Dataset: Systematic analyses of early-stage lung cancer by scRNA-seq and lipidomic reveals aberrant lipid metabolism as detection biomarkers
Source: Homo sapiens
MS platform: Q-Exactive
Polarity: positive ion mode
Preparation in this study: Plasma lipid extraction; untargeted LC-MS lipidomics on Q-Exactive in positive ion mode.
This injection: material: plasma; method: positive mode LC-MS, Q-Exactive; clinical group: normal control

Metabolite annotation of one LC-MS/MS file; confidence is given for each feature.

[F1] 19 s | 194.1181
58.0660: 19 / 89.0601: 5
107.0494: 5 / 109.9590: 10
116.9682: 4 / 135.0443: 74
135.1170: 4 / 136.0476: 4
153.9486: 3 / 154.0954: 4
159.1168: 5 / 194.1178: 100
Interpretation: Ion formula C11H16NO2+; adduct and structure open.
Candidates for C11H16NO2 [M]+, with the chance of each: 0.30 (4-carboxyphenyl)methyl-trimethylazanium, C[N+](C)(C)Cc1ccc(C(=O)O)cc1; 0.70 none of these
Annotated peaks: m/z 58.0660 C3H8N+; m/z 107.0494 C7H7O+ loss of C4H9NO; m/z 135.0443 C8H7O2+ loss of C3H9N; m/z 135.1170 C10H15+ loss of CHNO2; m/z 194.1178 C11H16NO2+ (precursor)

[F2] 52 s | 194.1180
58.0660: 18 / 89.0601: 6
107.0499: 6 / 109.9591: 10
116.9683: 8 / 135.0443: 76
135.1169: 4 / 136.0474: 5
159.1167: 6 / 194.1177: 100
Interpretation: Ion formula C11H16NO2+; adduct and structure open.
Candidates for C11H16NO2 [M]+, with the chance of each: 0.30 (4-carboxyphenyl)methyl-trimethylazanium, C[N+](C)(C)Cc1ccc(C(=O)O)cc1; 0.70 none of these
Annotated peaks: m/z 58.0660 C3H8N+; m/z 107.0499 C7H7O+ loss of C4H9NO; m/z 135.0443 C8H7O2+ loss of C3H9N; m/z 135.1169 C10H15+ loss of CHNO2; m/z 194.1177 C11H16NO2+ (precursor)

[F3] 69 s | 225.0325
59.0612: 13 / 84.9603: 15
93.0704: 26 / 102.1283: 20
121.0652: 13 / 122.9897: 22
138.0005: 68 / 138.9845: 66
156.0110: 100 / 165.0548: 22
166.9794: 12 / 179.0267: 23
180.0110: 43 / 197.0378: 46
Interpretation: Level 4: C9H8N2O3S | [M+H]+.
Annotated peaks: m/z 93.0704 C7H9+; m/z 121.0652 C8H9O+; m/z 138.0005 C6H4NOS+ loss of C3H5NO2; m/z 156.0110 C6H6NO2S+ loss of C3H3NO; m/z 165.0548 C9H9O3+ loss of N2S; m/z 180.0110 C8H6NO2S+ loss of CH3NO; m/z 197.0378 C8H9N2O2S+ loss of CO

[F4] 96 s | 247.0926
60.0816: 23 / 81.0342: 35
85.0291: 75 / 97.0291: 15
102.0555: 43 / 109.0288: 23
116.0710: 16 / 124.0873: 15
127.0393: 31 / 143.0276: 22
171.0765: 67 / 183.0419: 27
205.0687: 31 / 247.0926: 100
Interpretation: Ion C9H15N2O6+; neutral C9H14N2O6, RDBE 4; structure open.
Annotated peaks: m/z 60.0816 C3H10N+; m/z 81.0342 C5H5O+; m/z 85.0291 C4H5O2+; m/z 97.0291 C5H5O2+; m/z 102.0555 C4H8NO2+; m/z 109.0288 C6H5O2+; m/z 116.0710 C5H10NO2+; m/z 127.0393 C6H7O3+; m/z 171.0765 C7H11N2O3+ loss of C2H4O3; m/z 183.0419 C7H7N2O4+ loss of C2H8O2; m/z 247.0926 C9H15N2O6+ (precursor)

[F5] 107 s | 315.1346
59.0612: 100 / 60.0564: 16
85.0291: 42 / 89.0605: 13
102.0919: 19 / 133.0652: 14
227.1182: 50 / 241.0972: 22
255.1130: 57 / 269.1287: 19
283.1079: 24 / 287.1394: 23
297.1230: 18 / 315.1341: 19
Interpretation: C17H19N2O4+; most likely C17H18N2O4 as [M+H]+. No structure assigned.
Annotated peaks: m/z 59.0612 C2H7N2+; m/z 85.0291 C4H5O2+; m/z 102.0919 C5H12NO+; m/z 133.0652 C9H9O+; m/z 227.1182 C14H15N2O+ loss of C3H4O3; m/z 241.0972 C14H13N2O2+ loss of C3H6O2; m/z 255.1130 C15H15N2O2+ loss of C2H4O2; m/z 269.1287 C16H17N2O2+ loss of CH2O2; m/z 283.1079 C16H15N2O3+ loss of CH4O; m/z 287.1394 C16H19N2O3+ loss of CO; m/z 297.1230 C17H17N2O3+ loss of H2O; m/z 315.1341 C17H19N2O4+ (precursor)

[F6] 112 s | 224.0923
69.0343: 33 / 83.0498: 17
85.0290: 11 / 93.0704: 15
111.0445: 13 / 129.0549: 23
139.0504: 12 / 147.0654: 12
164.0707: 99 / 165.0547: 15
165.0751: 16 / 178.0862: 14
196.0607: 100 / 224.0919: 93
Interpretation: Ion formula probably C11H14NO4+.
Annotated peaks: m/z 69.0343 C4H5O+; m/z 83.0498 C5H7O+; m/z 85.0290 C4H5O2+; m/z 93.0704 C7H9+; m/z 111.0445 C6H7O2+; m/z 129.0549 C6H9O3+ loss of C5H5NO; m/z 147.0654 C6H11O4+ loss of C5H3N; m/z 164.0707 C9H10NO2+ loss of C2H4O2; m/z 165.0547 C9H9O3+ loss of C2H5NO; m/z 178.0862 C10H12NO2+ loss of CH2O2; m/z 196.0607 C9H10NO4+ loss of C2H4; m/z 224.0919 C11H14NO4+ (precursor)

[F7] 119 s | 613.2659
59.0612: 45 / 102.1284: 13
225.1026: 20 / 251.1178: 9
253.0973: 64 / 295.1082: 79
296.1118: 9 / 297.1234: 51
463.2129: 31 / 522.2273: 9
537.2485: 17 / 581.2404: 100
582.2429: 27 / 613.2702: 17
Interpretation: C34H37N4O7+; most likely C34H36N4O7 as [M+H]+. No structure assigned. Likely class: Tetrapyrroles and derivatives.
Annotated peaks: m/z 59.0612 C2H7N2+; m/z 102.1284 C6H16N+; m/z 225.1026 C14H13N2O+; m/z 251.1178 C16H15N2O+; m/z 253.0973 C15H13N2O2+; m/z 295.1082 C17H15N2O3+; m/z 297.1234 C17H17N2O3+; m/z 581.2404 C33H33N4O6+ loss of CH4O; m/z 613.2702 C34H37N4O7+ (precursor)

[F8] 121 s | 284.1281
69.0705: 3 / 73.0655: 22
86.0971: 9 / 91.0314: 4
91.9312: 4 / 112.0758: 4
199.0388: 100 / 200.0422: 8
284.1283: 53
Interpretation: Ion formula C17H18NO3+; adduct and structure open. Likely class: Benzodioxoles.
Annotated peaks: m/z 73.0655 C4H9O+; m/z 86.0971 C5H12N+; m/z 199.0388 C12H7O3+ loss of C5H11N; m/z 284.1283 C17H18NO3+ (precursor)

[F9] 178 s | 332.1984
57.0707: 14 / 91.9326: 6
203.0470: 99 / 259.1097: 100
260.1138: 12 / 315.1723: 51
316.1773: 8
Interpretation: C16H31NO4P+; most likely C16H27O4P as [M+NH4]+. No structure assigned.
Candidates for C16H27O4P [M+NH4]+, with the chance of each: 0.06 COP(=O)(OC)Oc1ccc(C(C)(C)C)cc1C(C)(C)C (in silico); 0.05 COP(=O)(OC)Oc1cc(C(C)(C)C)cc(C(C)(C)C)c1 (in silico); 0.03 COP(=O)(OC)c1cc(C(C)(C)C)c(O)c(C(C)(C)C)c1 (in silico); 0.86 none of these
Annotated peaks: m/z 57.0707 C4H9+; m/z 203.0470 C8H12O4P+; m/z 259.1097 C12H20O4P+ loss of C4H11N; m/z 315.1723 C16H28O4P+ loss of NH3

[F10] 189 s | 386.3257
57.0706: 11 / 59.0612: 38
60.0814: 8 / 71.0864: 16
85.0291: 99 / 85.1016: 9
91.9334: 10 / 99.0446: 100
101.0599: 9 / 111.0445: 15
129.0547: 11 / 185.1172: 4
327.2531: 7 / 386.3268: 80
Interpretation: [M+H]+ of CAR 15:0, C22H43NO4 (rule-based lipid annotation). Branching and the place of the chain on the backbone are not determined.
Annotated peaks: m/z 57.0706 C4H9+; m/z 60.0814 C3H10N+; m/z 71.0864 C5H11+; m/z 85.0291 C4H5O2+; m/z 85.1016 C6H13+; m/z 99.0446 C5H7O2+; m/z 101.0599 C5H9O2+; m/z 111.0445 C6H7O2+; m/z 129.0547 C6H9O3+; m/z 327.2531 C19H35O4+ loss of C3H9N; m/z 386.3268 C22H44NO4+ (precursor)

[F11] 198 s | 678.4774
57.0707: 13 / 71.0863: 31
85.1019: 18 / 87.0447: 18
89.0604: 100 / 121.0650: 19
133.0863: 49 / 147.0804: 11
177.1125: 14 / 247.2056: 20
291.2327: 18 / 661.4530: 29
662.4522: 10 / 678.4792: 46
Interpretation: Ion formula C35H68NO11+; adduct and structure open. Likely class: Phenol ethers.
Annotated peaks: m/z 57.0707 C4H9+; m/z 71.0863 C5H11+; m/z 85.1019 C6H13+; m/z 87.0447 C4H7O2+; m/z 89.0604 C4H9O2+; m/z 121.0650 C8H9O+; m/z 133.0863 C6H13O3+; m/z 147.0804 C10H11O+; m/z 177.1125 C8H17O4+; m/z 247.2056 C17H27O+; m/z 291.2327 C19H31O2+; m/z 661.4530 C35H65O11+ loss of NH3; m/z 662.4522 C34H64NO11+ loss of CH4; m/z 678.4792 C35H68NO11+ (precursor)

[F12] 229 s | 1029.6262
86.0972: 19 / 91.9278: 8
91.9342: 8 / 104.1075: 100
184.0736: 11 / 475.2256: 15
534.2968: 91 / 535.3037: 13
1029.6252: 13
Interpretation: Ion formula C48H100KN2O14P2+; adduct and structure open. Another ion of the same compound would help confirm this.
Annotated peaks: m/z 86.0972 C5H12N+; m/z 104.1075 C5H14NO+; m/z 1029.6252 C48H100KN2O14P2+ (precursor)

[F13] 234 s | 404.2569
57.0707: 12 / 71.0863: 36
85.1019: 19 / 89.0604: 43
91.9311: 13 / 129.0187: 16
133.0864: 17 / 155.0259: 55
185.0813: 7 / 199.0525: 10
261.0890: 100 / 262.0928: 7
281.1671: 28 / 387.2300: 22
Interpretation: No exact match. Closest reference: MG 18:3 ([M+NH4]+ 370.2952), shifted by +33.9610 (+Cl -H). So [M+NH4]+ of C21H35ClO4. Treat the relationship as a lead only.
Annotated peaks: m/z 57.0707 C4H9+; m/z 71.0863 C5H11+; m/z 85.1019 C6H13+; m/z 155.0259 C8H8ClO+; m/z 199.0525 C10H12ClO2+; m/z 261.0890 C12H18ClO4+

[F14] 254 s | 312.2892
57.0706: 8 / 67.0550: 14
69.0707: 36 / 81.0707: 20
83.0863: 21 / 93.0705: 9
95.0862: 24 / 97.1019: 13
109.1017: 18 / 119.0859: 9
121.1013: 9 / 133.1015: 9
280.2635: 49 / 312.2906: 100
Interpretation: Ion formula C19H38NO2+; adduct and structure open.
Annotated peaks: m/z 57.0706 C4H9+; m/z 67.0550 C5H7+; m/z 69.0707 C5H9+; m/z 81.0707 C6H9+; m/z 83.0863 C6H11+; m/z 93.0705 C7H9+; m/z 95.0862 C7H11+; m/z 97.1019 C7H13+; m/z 109.1017 C8H13+; m/z 119.0859 C9H11+; m/z 121.1013 C9H13+; m/z 133.1015 C10H13+; m/z 280.2635 C18H34NO+ loss of CH4O; m/z 312.2906 C19H38NO2+ (precursor)

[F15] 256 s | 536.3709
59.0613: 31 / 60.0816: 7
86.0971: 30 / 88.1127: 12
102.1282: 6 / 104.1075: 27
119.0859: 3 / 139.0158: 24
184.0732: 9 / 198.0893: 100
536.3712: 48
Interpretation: Ion formula C27H55NO7P+; adduct and structure open.
Candidates for C27H55NO7P [M]+, with the chance of each: 0.47 CCCCCCCCC=CCCCCCCCC(=O)OCC(O)COP(=O)(OC)OCC[N+](C)(C)C; 0.05 CCCCCCCCC=CCCCCCCCC(=O)OC(CO)COP(=O)(OC)OCC[N+](C)(C)C (in silico); 0.48 none of these
Annotated peaks: m/z 60.0816 C3H10N+; m/z 86.0971 C5H12N+; m/z 88.1127 C5H14N+; m/z 102.1282 C6H16N+; m/z 104.1075 C5H14NO+; m/z 139.0158 C3H8O4P+; m/z 198.0893 C6H17NO4P+; m/z 536.3712 C27H55NO7P+ (precursor)

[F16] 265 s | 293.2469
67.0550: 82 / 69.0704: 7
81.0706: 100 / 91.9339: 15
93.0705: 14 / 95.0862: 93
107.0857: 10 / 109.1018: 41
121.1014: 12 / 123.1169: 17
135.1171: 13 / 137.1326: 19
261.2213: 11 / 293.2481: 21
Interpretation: Ion formula C19H33O2+; adduct and structure open. Likely class: Fatty Acyls.
Annotated peaks: m/z 67.0550 C5H7+; m/z 69.0704 C5H9+; m/z 81.0706 C6H9+; m/z 93.0705 C7H9+; m/z 95.0862 C7H11+; m/z 107.0857 C8H11+; m/z 109.1018 C8H13+; m/z 121.1014 C9H13+; m/z 123.1169 C9H15+; m/z 135.1171 C10H15+; m/z 137.1326 C10H17+; m/z 261.2213 C18H29O+ loss of CH4O; m/z 293.2481 C19H33O2+ (precursor)

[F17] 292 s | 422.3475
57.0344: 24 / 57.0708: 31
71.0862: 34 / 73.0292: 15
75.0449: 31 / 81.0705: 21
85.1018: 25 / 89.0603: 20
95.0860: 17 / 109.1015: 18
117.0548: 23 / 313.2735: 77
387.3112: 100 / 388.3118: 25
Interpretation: C22H48NO6+; most likely C22H44O6 as [M+NH4]+. No structure assigned. Likely class: Glycerolipids.
Candidates for C22H44O6 [M+NH4]+, with the chance of each: 0.30 [3-(2,3-dihydroxypropoxy)-2-hydroxypropyl] hexadecanoate, CCCCCCCCCCCCCCCC(=O)OCC(O)COCC(O)CO; 0.04 CCCCCCCCCCCCCCCC(=O)OC(CO)COCC(O)CO (in silico); 0.03 CC(C)CCCCCCCCCCCCC(=O)OCC(O)COCC(O)CO; 0.03 [2-(2,3-dihydroxypropoxy)-3-hydroxypropyl] hexadecanoate, CCCCCCCCCCCCCCCC(=O)OCC(CO)OCC(O)CO; 0.60 none of these
Annotated peaks: m/z 57.0344 C3H5O+; m/z 57.0708 C4H9+; m/z 71.0862 C5H11+; m/z 73.0292 C3H5O2+; m/z 75.0449 C3H7O2+; m/z 81.0705 C6H9+; m/z 85.1018 C6H13+; m/z 95.0860 C7H11+; m/z 109.1015 C8H13+; m/z 117.0548 C5H9O3+; m/z 313.2735 C19H37O3+; m/z 387.3112 C22H43O5+ loss of H2O + NH3

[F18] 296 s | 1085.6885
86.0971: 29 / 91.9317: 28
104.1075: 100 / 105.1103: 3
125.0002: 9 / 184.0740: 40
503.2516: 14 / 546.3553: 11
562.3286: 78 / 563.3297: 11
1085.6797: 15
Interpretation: Ion formula C52H108KN2O14P2+; adduct and structure open. Another ion of the same compound would help confirm this.
Annotated peaks: m/z 86.0971 C5H12N+; m/z 104.1075 C5H14NO+

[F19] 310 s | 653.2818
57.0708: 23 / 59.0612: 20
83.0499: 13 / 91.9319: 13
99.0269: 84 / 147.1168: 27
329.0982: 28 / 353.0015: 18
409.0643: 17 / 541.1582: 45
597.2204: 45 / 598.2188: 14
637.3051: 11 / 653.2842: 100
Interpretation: Formula only (level 4): ion C36H40F3N2O6+; adduct uncertain.
Annotated peaks: m/z 57.0708 C4H9+; m/z 59.0612 C2H7N2+; m/z 83.0499 C5H7O+; m/z 99.0269 C2H5F2O2+; m/z 147.1168 C11H15+; m/z 541.1582 C28H24F3N2O6+; m/z 597.2204 C32H32F3N2O6+ loss of C4H8; m/z 653.2842 C36H40F3N2O6+ (precursor)

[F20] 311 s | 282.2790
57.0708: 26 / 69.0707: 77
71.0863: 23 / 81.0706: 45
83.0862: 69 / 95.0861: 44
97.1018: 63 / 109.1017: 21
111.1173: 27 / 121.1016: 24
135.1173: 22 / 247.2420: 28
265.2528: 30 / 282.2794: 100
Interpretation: Ion formula C18H36NO+; adduct and structure open.
Annotated peaks: m/z 57.0708 C4H9+; m/z 69.0707 C5H9+; m/z 71.0863 C5H11+; m/z 81.0706 C6H9+; m/z 83.0862 C6H11+; m/z 95.0861 C7H11+; m/z 97.1018 C7H13+; m/z 109.1017 C8H13+; m/z 111.1173 C8H15+; m/z 121.1016 C9H13+; m/z 135.1173 C10H15+; m/z 247.2420 C18H31+ loss of H2O + NH3; m/z 265.2528 C18H33O+ loss of NH3; m/z 282.2794 C18H36NO+ (precursor)

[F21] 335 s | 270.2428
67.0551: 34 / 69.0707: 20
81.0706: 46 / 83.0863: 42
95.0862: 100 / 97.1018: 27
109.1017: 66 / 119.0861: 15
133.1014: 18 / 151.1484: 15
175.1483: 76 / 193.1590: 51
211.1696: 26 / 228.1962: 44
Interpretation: Ion formula C16H32NO2+; adduct and structure open.
Annotated peaks: m/z 67.0551 C5H7+; m/z 69.0707 C5H9+; m/z 81.0706 C6H9+; m/z 83.0863 C6H11+; m/z 95.0862 C7H11+; m/z 97.1018 C7H13+; m/z 109.1017 C8H13+; m/z 119.0861 C9H11+; m/z 133.1014 C10H13+; m/z 151.1484 C11H19+; m/z 175.1483 C13H19+ loss of C3H13NO2; m/z 193.1590 C13H21O+ loss of C3H11NO; m/z 211.1696 C13H23O2+ loss of C3H9N; m/z 228.1962 C13H26NO2+ loss of C3H6

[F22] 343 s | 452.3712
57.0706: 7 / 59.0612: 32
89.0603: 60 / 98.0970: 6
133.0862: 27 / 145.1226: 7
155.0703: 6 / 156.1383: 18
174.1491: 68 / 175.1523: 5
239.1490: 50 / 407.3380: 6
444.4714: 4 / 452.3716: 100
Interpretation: Ion formula C25H51NNaO4+; adduct and structure open. Another ion of the same compound would help confirm this.
Annotated peaks: m/z 57.0706 C4H9+; m/z 98.0970 C6H12N+; m/z 145.1226 C8H17O2+; m/z 155.0703 C8H11O3+; m/z 156.1383 C9H18NO+; m/z 174.1491 C9H20NO2+; m/z 452.3716 C25H51NNaO4+ (precursor)

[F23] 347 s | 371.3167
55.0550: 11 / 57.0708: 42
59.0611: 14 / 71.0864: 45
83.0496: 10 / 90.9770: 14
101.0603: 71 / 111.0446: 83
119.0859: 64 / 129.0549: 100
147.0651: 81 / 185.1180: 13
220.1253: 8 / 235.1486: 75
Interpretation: C22H43O4+; most likely C22H42O4 as [M+H]+. No structure assigned. Likely class: Fatty Acyls.
Candidates for C22H42O4 [M+H]+, with the chance of each: 0.14 1-O-dodecyl 6-O-(2-methylpropyl) hexanedioate, CCCCCCCCCCCCOC(=O)CCCCC(=O)OCC(C)C; 0.11 Di(2-ethylhexyl) adipate, CCCCC(CC)COC(=O)CCCCC(=O)OCC(CC)CCCC; 0.04 Dioctyl adipate, CCCCCCCCOC(=O)CCCCC(=O)OCCCCCCCC; 0.71 none of these
Annotated peaks: m/z 55.0550 C4H7+; m/z 57.0708 C4H9+; m/z 71.0864 C5H11+; m/z 83.0496 C5H7O+; m/z 101.0603 C5H9O2+; m/z 111.0446 C6H7O2+; m/z 119.0859 C9H11+; m/z 129.0549 C6H9O3+; m/z 147.0651 C6H11O4+; m/z 185.1180 C10H17O3+

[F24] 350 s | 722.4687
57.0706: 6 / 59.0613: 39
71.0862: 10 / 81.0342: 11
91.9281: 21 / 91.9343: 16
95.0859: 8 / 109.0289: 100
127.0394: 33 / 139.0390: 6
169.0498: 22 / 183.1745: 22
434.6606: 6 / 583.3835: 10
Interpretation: C36H68NO13+; most likely C36H64O13 as [M+NH4]+. No structure assigned. Likely class: Saccharolipids.
Candidates for C36H64O13 [M+NH4]+, with the chance of each: 0.30 CCCCCCCCCCCC(=O)OC1C(OCC(O)C(O)CO)OC(COC(C)=O)C(OC(C)=O)C1OC(=O)CCCCCCCCC; 0.07 CCCCCCCCCCCC(=O)OC1C(OC(C)=O)C(COC(C)=O)OC(OCC(O)C(O)CO)C1OC(=O)CCCCCCCCC (in silico); 0.03 CCCCCCCCCCC(=O)OC1C(OCC(O)C(O)CO)OC(COC(C)=O)C(OC(C)=O)C1OC(=O)CCCCCCCCCC; 0.60 none of these
Annotated peaks: m/z 57.0706 C4H9+; m/z 71.0862 C5H11+; m/z 81.0342 C5H5O+; m/z 95.0859 C7H11+; m/z 109.0289 C6H5O2+; m/z 127.0394 C6H7O3+; m/z 139.0390 C7H7O3+; m/z 169.0498 C8H9O4+; m/z 183.1745 C12H23O+

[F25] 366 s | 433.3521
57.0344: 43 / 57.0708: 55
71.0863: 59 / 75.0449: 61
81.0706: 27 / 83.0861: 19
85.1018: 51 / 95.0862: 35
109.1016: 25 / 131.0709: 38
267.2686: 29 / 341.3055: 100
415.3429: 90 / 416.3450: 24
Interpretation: C24H49O6+; most likely C24H48O6 as [M+H]+. No structure assigned. Likely class: Glycerolipids.
Candidates for C24H48O6 [M+H]+, with the chance of each: 0.44 3-(2,3-Dihydroxypropoxy)-2-hydroxypropyl stearate, CCCCCCCCCCCCCCCCCC(=O)OCC(O)COCC(O)CO; 0.05 CCCCCCCCCCCCCCCCCC(=O)OC(CO)COCC(O)CO; 0.04 [2-(2,3-dihydroxypropoxy)-3-hydroxypropyl] octadecanoate, CCCCCCCCCCCCCCCCCC(=O)OCC(CO)OCC(O)CO; 0.47 none of these
Annotated peaks: m/z 57.0344 C3H5O+; m/z 57.0708 C4H9+; m/z 71.0863 C5H11+; m/z 75.0449 C3H7O2+; m/z 81.0706 C6H9+; m/z 83.0861 C6H11+; m/z 85.1018 C6H13+; m/z 95.0862 C7H11+; m/z 109.1016 C8H13+; m/z 131.0709 C6H11O3+; m/z 267.2686 C18H35O+; m/z 341.3055 C21H41O3+ loss of C3H8O3; m/z 415.3429 C24H47O5+ loss of H2O

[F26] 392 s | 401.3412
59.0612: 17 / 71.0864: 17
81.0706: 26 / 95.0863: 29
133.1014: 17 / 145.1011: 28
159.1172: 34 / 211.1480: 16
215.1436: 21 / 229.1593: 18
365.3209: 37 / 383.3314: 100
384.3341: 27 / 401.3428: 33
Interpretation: Ion formula C27H45O2+; adduct and structure open. Likely class: Steroids and steroid derivatives.
Annotated peaks: m/z 71.0864 C5H11+; m/z 81.0706 C6H9+; m/z 95.0863 C7H11+; m/z 133.1014 C10H13+; m/z 145.1011 C11H13+; m/z 159.1172 C12H15+; m/z 211.1480 C16H19+; m/z 215.1436 C15H19O+; m/z 229.1593 C16H21O+; m/z 365.3209 C27H41+ loss of 2 H2O; m/z 383.3314 C27H43O+ loss of H2O; m/z 401.3428 C27H45O2+ (precursor)

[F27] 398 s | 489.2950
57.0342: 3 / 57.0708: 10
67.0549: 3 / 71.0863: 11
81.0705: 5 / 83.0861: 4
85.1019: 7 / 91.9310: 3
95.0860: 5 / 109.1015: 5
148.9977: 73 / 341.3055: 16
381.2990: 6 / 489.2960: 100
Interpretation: C23H47NaO7P+; most likely C23H47O7P as [M+Na]+. No structure assigned. Likely class: Glycerophospholipids.
Candidates for C23H47O7P [M+Na]+, with the chance of each: 0.13 CCCCCCCCCCCCCCCCCC(=O)OCC(O)COP(=O)(OC)OC (in silico); 0.07 CCCCCCCCCCCCCCCCCC(=O)OCC(O)COP(=O)(O)OCC (in silico); 0.80 none of these
Annotated peaks: m/z 57.0342 C3H5O+; m/z 57.0708 C4H9+; m/z 67.0549 C5H7+; m/z 71.0863 C5H11+; m/z 81.0705 C6H9+; m/z 83.0861 C6H11+; m/z 85.1019 C6H13+; m/z 95.0860 C7H11+; m/z 109.1015 C8H13+; m/z 148.9977 C2H7NaO4P+; m/z 341.3055 C21H41O3+; m/z 489.2960 C23H47NaO7P+ (precursor)

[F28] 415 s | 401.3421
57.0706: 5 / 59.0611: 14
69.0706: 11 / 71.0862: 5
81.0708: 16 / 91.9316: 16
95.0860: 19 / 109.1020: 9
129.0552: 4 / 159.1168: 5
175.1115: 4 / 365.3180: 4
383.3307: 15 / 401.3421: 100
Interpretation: C27H45O2+; most likely C27H44O2 as [M+H]+. No structure assigned.
Candidates for C27H44O2 [M+H]+, with the chance of each: 0.48 7-Oxocholesterol, CC(C)CCCC(C)C1CCC2C3C(=O)C=C4CC(O)CCC4(C)C3CCC12C; 0.09 7-Dehydrocholesterol 5,6-oxide, CC(C)CCCC(C)C1CCC2C3=CC4OC45CC(O)CCC5(C)C3CCC21C; 0.04 CC(C)CCCC(C)C1CCC2C3CCC45OC4CC(=O)CC5(C)C3CCC12C; 0.04 CC(C)CCCC(C)C1CCC2C3CCC4CC(=O)C(=O)CC4(C)C3CCC12C; 0.35 none of these
Annotated peaks: m/z 57.0706 C4H9+; m/z 69.0706 C5H9+; m/z 71.0862 C5H11+; m/z 81.0708 C6H9+; m/z 95.0860 C7H11+; m/z 109.1020 C8H13+; m/z 159.1168 C12H15+; m/z 175.1115 C12H15O+; m/z 383.3307 C27H43O+ loss of H2O; m/z 401.3421 C27H45O2+ (precursor)

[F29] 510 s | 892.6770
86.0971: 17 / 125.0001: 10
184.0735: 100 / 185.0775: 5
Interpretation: Lipid: PC 44:5 (C52H94NO8P, [M+H]+).
Annotated peaks: m/z 86.0971 C5H12N+; m/z 125.0001 C2H6O4P+

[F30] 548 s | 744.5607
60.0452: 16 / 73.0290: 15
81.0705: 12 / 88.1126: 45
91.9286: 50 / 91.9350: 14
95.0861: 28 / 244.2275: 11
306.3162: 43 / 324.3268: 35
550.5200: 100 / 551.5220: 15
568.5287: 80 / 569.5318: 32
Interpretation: Ion formula C41H78NO10+; adduct and structure open. Likely class: Sphingolipids.
Candidates, with the chance of each: 0.30 CCCCCCCCCCCCC(O)C(=O)NC(COC1OC(C(=O)O)C(O)C(O)C1O)C(O)CCCCCCCCCC1CC1CCCCCC as [M+H]+; 0.07 CCCCCCCCCCCCCCCCCC(O)C(O)C(COC1OC(C(=O)O)C(O)C(O)C1O)NC(=O)C(O)CCCCCCCCCCCC as [M+H-H2O]+ (in silico); 0.03 CCCCCCCCCCCCC(O)C(=O)NC(COC1OC(C(=O)O)C(O)C(O)C1O)C(O)CCCCCCCCCC1(CCCCCC)CC1 as [M+H]+; 0.60 none of these
Annotated peaks: m/z 60.0452 C2H6NO+; m/z 73.0290 C3H5O2+; m/z 81.0705 C6H9+; m/z 88.1126 C5H14N+; m/z 95.0861 C7H11+; m/z 244.2275 C14H30NO2+; m/z 306.3162 C21H40N+; m/z 324.3268 C21H42NO+; m/z 550.5200 C35H68NO3+; m/z 568.5287 C35H70NO4+
